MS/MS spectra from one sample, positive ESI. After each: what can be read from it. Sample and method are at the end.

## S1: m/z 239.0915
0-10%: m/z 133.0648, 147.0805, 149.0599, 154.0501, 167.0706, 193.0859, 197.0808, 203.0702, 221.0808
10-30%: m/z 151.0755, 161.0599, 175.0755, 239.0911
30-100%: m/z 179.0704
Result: Likely formula C12H14O5 ([M+H]+, ion C12H15O5+). Estimated probability 0.72. Elutes at 2.2 min.
Peaks:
  239.0911 precursor
  221.0808 C12H13O4+
  179.0704 C10H11O3+
  175.0755 C11H11O2+
  161.0599 C10H9O2+
  151.0755 C9H11O2+

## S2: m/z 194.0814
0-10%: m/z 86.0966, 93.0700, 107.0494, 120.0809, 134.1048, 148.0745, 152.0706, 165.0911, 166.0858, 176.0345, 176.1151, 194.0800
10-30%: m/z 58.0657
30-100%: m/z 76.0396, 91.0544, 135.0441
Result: Phenylacetylglycine, O=C(O)CNC(=O)Cc1ccccc1; C10H11NO3, [M+H]+. No standard was run. Likely class: Carboxylic acids and derivatives. Estimated probability 0.91. Elutes at 2.0 min.
Peaks:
  194.0800 precursor
  135.0441 C8H7O2+
  93.0700 C7H9+ (piece *Cc1ccccc1)
  91.0544 C7H7+ benzyl/tropylium
  76.0396 C2H6NO2+
  58.0657 C3H8N+
Ranked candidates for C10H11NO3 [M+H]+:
  0.91 Phenylacetylglycine, O=C(O)CNC(=O)Cc1ccccc1
  0.09 not listed

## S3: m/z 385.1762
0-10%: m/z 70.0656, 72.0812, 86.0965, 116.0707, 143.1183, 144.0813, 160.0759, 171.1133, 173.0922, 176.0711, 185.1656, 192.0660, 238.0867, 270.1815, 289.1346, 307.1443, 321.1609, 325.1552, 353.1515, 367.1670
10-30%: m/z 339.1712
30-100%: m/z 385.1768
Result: Likely formula C21H24N2O5 ([M+H]+, ion C21H25N2O5+). Estimated probability 0.86. Elutes at 2.2 min.
Peaks:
  385.1768 precursor
  339.1712 C20H23N2O3+
  325.1552 C19H21N2O3+
  321.1609 C20H21N2O2+
  307.1443 C19H19N2O2+
  289.1346 C19H17N2O+
  238.0867 C15H12NO2+
  192.0660 C10H10NO3+
  176.0711 C10H10NO2+
  173.0922 C7H13N2O3+
  171.1133 C8H15N2O2+
  160.0759 C10H10NO+
  144.0813 C10H10N+
  143.1183 C7H15N2O+
  116.0707 C5H10NO2+
  86.0965 C5H12N+
  72.0812 C4H10N+
  70.0656 C4H8N+

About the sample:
Source given for the study: environmental samples
Instrument: Q Exactive
Preparation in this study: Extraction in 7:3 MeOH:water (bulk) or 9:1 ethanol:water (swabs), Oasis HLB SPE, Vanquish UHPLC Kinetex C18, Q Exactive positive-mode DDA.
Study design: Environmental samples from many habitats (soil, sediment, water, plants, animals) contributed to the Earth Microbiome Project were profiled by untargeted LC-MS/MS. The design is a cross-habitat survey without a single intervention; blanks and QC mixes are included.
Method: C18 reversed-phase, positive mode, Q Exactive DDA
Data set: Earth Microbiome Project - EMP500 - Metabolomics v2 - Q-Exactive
